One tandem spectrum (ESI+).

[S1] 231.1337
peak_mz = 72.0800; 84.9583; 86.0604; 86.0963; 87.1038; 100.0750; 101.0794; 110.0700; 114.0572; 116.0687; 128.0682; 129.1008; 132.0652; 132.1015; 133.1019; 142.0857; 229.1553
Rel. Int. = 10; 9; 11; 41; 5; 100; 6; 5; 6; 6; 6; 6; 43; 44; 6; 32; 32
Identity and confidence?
Likely formula C10H18N2O4 ([M+H]+, ion C10H19N2O4+). Class: Carboxylic acids and derivatives. Confidence 0.93. Elutes at 0.5 min.
Annotated peaks: 142.0857 C7H12NO2+ loss of C3H7NO2; 132.1015 C6H14NO2+ loss of C4H5NO2; 132.0652 C5H10NO3+ loss of C5H9NO; 100.0750 C5H10NO+; 86.0963 C5H12N+; 86.0604 C4H8NO+; 72.0800 C4H10N+

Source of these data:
Source: Acinonyx jubatus
Acquired on: maXis
Method: C18 positive ESI maXis
Treatment: diet change to new meat diet
Time: DAY 1
Health: healthy
Material: feces
Project: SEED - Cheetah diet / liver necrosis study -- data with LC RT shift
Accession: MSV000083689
